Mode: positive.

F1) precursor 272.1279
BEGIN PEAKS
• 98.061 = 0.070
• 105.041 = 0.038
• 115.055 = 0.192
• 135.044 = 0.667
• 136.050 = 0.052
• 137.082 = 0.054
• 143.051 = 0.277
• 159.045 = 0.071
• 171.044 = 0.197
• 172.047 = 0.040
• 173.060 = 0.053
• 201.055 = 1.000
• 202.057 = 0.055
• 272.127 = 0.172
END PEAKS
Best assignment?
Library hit: Piperyline; C16H17NO3; [M+H]+; O=C(C=CC=Cc1ccc2c(c1)OCO2)N1CCCC1. Class: Organoheterocyclic compounds > Benzodioxoles. Retention time: 5.2 min.

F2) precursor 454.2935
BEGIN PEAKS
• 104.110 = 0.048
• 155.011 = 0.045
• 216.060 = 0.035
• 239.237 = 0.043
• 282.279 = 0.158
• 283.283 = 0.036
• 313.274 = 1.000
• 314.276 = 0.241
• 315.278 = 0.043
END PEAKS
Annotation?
Lipid: LPE 16:0 (C21H44NO7P, [M+H]+). Retention time: 6.6 min.

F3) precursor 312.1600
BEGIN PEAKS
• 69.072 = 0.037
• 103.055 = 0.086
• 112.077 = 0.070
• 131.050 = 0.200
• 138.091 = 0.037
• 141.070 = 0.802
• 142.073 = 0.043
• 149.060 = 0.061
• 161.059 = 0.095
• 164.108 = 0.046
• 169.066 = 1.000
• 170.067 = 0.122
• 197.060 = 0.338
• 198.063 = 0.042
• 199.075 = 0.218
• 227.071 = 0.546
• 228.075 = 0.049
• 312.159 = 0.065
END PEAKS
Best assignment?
Ion formula C19H22NO3+; adduct and structure open. Class: Benzodioxoles. Retention time: 6.2 min.

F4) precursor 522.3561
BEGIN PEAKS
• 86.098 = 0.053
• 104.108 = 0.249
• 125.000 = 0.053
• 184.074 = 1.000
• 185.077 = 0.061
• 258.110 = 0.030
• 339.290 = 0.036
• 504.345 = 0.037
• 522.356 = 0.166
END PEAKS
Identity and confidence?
Fragment formulas: 184.074 C5H15NO4P+, 125.000 C2H6O4P+, 104.108 C5H14NO+, 86.098 C5H12N+. Level 3: LPC 18:1 | C26H52NO7P | [M+H]+. Retention time: 6.8 min.

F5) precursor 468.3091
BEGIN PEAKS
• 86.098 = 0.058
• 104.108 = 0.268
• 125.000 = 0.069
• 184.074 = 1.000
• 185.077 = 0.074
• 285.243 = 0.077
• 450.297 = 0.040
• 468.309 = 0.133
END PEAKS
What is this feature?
Main product ions: 285.243 C17H33O3+, 184.074 C5H15NO4P+, 104.108 C5H14NO+. lysophosphatidylcholine; LPC 14:0; C22H46NO7P; [M+H]+. Retention time: 6.0 min.

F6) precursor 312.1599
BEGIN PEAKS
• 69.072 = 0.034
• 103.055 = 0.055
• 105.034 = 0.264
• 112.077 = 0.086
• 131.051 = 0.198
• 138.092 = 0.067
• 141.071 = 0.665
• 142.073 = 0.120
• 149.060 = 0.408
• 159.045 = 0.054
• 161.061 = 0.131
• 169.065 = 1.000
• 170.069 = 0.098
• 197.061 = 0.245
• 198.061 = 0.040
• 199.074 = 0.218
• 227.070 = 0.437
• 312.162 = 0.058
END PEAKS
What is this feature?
Ion formula C19H22NO3+; adduct and structure open. Class: Benzodioxoles. Retention time: 6.1 min.

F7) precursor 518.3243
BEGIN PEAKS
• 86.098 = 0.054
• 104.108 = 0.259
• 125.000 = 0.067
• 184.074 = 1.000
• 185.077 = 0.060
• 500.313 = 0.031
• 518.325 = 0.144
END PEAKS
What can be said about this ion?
Level 3: LPC 18:3 | C26H48NO7P | [M+H]+. Retention time: 6.1 min.

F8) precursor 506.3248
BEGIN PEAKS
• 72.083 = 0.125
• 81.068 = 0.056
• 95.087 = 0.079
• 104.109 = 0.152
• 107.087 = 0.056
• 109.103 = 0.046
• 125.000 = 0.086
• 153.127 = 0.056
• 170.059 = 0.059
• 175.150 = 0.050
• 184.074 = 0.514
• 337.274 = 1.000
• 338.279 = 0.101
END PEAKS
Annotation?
Likely formula C25H48NO7P ([M+H]+, ion C25H49NO7P+). Class: Glycerophospholipids. Retention time: 6.5 min.
Candidates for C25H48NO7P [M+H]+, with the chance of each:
CCCCCC=CCC=CCCCCCCCC(=O)OCC(O)COP(=O)(O)OCCN(C)C (in silico) 19%
CCCCCC=CCC=CCCCCCCCC(=O)OC(CO)COP(=O)(O)OCCN(C)C 7%
not listed 74%

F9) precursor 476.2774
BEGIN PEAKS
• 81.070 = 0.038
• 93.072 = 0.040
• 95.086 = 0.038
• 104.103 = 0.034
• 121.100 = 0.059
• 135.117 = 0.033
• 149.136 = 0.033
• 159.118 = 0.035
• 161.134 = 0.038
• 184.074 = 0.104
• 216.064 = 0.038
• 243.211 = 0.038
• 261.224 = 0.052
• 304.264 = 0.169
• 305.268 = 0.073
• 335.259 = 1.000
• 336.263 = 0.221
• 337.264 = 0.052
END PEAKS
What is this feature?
Assigned ions: 335.259 C21H35O3+, 304.264 C20H34NO+. Ion formula C23H43NO7P+; adduct and structure open. Class: Glycerophospholipids. Retention time: 6.0 min.

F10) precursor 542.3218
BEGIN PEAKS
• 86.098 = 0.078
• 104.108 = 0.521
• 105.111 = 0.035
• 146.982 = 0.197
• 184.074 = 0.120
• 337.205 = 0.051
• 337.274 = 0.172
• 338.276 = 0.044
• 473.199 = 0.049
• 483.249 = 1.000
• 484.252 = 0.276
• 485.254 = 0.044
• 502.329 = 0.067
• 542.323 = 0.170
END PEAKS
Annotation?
Likely formula C26H50NO7P ([M+Na]+, ion C26H50NNaO7P+). Class: Glycerophospholipids. Retention time: 6.4 min.

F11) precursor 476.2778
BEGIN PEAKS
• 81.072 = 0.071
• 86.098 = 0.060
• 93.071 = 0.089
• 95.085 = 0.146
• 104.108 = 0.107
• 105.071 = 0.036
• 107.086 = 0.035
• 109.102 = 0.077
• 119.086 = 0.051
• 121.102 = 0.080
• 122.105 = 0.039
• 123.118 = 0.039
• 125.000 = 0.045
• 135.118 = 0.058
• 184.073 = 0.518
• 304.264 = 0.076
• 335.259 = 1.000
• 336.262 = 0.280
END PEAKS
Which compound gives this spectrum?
Fragment formulas: 335.259 C21H35O3+, 184.073 C5H15NO4P+. Ion formula C23H43NO7P+; adduct and structure open. Class: Glycerophospholipids. Retention time: 6.0 min.

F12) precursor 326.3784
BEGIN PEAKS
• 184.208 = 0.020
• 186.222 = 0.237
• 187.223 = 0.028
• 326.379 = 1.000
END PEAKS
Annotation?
[M]+ of C22H48N: Didecyl-dimethylammonium, CCCCCCCCCC[N+](C)(C)CCCCCCCCCC, or an isomer much like it. Class: Organonitrogen compounds. Retention time: 7.5 min.
Candidates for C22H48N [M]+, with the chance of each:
Didecyl-dimethylammonium, CCCCCCCCCC[N+](C)(C)CCCCCCCCCC 96%
not listed 4%

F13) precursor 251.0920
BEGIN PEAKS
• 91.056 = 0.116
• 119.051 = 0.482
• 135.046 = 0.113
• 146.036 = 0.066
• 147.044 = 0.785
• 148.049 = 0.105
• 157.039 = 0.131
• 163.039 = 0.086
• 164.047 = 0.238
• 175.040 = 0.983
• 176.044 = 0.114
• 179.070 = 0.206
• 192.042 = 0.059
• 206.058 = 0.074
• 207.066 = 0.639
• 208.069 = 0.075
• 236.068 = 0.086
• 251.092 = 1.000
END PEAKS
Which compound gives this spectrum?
Ion formula C13H15O5+; adduct and structure open. Class: Cinnamic acids and derivatives. Retention time: 2.8 min.

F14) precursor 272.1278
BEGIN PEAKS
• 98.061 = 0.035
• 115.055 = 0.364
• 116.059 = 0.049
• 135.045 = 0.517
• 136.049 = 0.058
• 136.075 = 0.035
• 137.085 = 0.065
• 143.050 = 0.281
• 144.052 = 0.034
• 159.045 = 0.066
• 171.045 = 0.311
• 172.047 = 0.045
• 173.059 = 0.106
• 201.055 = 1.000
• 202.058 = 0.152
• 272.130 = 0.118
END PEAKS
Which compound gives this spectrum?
Losses: C4H9N (pyrrolidine) to 201.055. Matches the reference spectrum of Piperyline. Formula C16H17NO3, ion [M+H]+, structure O=C(C=CC=Cc1ccc2c(c1)OCO2)N1CCCC1. Retention time: 5.2 min.

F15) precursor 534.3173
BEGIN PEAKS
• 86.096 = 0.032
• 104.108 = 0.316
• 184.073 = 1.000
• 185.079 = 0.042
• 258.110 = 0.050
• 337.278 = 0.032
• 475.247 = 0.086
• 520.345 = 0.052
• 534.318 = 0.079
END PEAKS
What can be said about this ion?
Ion formula C24H50NNaO8P+; adduct and structure open. Class: Glycerophospholipids. Another ion of the same compound would help confirm this. Retention time: 5.5 min.

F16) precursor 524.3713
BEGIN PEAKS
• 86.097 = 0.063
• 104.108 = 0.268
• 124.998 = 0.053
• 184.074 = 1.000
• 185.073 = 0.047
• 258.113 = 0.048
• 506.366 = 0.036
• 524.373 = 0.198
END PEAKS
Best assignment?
lysophosphatidylcholine; LPC 18:0; C26H54NO7P; [M+H]+. Retention time: 7.3 min.

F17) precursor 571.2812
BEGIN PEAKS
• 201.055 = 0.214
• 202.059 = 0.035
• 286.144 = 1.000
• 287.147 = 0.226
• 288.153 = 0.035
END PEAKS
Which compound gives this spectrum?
Ion formula C34H39N2O6+; adduct and structure open. Class: Benzodioxoles. Retention time: 5.6 min.

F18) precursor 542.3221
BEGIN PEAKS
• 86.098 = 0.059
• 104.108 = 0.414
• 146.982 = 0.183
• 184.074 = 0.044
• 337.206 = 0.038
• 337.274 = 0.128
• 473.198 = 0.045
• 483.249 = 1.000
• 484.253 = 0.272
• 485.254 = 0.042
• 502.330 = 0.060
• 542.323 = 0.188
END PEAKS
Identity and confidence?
Likely formula C26H50NO7P ([M+Na]+, ion C26H50NNaO7P+). Class: Glycerophospholipids. Retention time: 6.4 min.

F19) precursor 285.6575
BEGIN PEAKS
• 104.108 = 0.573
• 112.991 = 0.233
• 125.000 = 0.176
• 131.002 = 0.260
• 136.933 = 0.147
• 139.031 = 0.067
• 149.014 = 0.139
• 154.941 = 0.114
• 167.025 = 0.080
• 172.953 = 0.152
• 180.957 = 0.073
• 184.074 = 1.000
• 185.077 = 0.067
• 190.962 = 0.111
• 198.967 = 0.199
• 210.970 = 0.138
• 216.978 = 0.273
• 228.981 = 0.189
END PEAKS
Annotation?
Unknown. Retention time: 6.6 min.

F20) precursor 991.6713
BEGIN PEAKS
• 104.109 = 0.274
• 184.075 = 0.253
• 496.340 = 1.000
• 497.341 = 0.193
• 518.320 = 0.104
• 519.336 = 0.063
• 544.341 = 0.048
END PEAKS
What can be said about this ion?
Ion formula C48H101N2O14P2+; adduct and structure open. Class: Glycerophospholipids. Retention time: 6.6 min.

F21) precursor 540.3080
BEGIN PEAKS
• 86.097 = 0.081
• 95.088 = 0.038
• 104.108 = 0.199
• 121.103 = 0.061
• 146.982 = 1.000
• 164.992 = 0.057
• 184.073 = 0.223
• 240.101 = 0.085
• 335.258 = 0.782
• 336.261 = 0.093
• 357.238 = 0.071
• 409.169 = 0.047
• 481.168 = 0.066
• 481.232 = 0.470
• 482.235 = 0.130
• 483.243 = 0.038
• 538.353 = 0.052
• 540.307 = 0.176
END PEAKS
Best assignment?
Likely formula C26H48NO7P ([M+Na]+, ion C26H48NNaO7P+). Class: Glycerophospholipids. Retention time: 6.0 min.

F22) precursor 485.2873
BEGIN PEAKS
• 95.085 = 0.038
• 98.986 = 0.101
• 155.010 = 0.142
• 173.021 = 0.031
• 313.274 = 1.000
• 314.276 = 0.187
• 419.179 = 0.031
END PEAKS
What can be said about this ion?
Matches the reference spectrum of LPG 16:0: C22H45O9P, ion [M+H]+. Belongs to lysophosphatidylglycerol. Retention time: 6.9 min.

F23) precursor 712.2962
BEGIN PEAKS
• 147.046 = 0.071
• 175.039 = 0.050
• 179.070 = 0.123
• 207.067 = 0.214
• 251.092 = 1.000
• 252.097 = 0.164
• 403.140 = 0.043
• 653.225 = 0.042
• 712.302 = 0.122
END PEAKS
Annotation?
Not annotated. Retention time: 4.2 min.

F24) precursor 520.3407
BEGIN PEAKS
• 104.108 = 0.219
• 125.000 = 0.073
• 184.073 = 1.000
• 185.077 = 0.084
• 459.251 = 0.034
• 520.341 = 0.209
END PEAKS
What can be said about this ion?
Lipid: LPC 18:2 (C26H50NO7P, [M+H]+). Retention time: 7.0 min.

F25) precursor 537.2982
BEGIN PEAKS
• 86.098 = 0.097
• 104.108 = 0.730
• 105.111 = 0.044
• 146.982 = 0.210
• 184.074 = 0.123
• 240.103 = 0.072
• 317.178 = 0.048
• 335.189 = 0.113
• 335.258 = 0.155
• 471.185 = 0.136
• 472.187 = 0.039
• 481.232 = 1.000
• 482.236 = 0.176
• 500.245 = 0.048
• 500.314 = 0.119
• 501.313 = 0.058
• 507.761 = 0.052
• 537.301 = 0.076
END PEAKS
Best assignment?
No confident match or formula. Retention time: 6.1 min.

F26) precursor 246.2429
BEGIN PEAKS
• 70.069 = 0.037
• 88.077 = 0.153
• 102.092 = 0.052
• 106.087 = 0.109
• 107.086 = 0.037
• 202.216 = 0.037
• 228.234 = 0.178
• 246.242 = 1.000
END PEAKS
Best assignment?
Ion formula C14H32NO2+; adduct and structure open. Retention time: 4.6 min.

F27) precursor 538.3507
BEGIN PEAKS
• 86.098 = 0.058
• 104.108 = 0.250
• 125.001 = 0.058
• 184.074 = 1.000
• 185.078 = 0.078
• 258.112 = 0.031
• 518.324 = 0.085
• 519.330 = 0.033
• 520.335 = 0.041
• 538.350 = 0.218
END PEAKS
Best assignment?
Likely formula C26H52NO8P ([M+H]+, ion C26H53NO8P+). Class: Glycerophospholipids. Retention time: 5.4 min.

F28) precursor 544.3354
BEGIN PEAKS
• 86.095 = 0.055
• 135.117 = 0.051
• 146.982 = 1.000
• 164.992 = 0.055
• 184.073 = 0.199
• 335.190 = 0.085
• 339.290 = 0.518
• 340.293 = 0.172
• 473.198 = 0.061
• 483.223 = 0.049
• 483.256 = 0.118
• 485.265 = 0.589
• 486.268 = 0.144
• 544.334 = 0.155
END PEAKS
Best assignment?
Likely formula C26H52NO7P ([M+Na]+, ion C26H52NNaO7P+). Class: Glycerophospholipids. Retention time: 6.7 min.

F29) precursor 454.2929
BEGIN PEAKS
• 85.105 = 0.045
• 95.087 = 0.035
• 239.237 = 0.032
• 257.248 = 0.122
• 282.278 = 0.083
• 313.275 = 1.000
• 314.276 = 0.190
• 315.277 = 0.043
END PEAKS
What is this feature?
Lipid: LPE 16:0 (C21H44NO7P, [M+H]+). Retention time: 6.5 min.

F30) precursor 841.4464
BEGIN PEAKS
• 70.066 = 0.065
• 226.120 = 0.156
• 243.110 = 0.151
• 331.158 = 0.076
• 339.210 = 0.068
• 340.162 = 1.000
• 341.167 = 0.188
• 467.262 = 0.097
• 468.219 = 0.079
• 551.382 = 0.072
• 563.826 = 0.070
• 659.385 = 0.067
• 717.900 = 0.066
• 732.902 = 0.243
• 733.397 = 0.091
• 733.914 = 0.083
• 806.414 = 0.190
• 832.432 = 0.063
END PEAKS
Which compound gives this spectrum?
No annotation. Retention time: 3.3 min.

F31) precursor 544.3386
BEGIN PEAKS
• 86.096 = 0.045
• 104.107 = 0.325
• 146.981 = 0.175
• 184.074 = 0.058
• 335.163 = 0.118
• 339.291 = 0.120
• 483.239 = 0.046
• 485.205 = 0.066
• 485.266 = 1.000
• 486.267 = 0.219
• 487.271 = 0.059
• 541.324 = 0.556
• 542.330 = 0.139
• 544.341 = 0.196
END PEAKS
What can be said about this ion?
Peaks explained: 485.266 C23H43NaO7P+, 104.107 C5H14NO+. Likely formula C26H52NO7P ([M+Na]+, ion C26H52NNaO7P+). Class: Glycerophospholipids. Retention time: 6.8 min.

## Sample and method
Source given for the study: food metagenome
Mass spectrometer: maXis
Preparation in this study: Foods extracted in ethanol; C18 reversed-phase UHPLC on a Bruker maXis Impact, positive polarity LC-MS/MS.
Run details: extract: ethanol; method: C18 RP-UHPLC, positive mode, maXis Impact; dose: 10x dilution; material: food
Project: FOOD Project - Plate 1
Keywords: Global FoodOmics, plate_1, simple and complex
Repository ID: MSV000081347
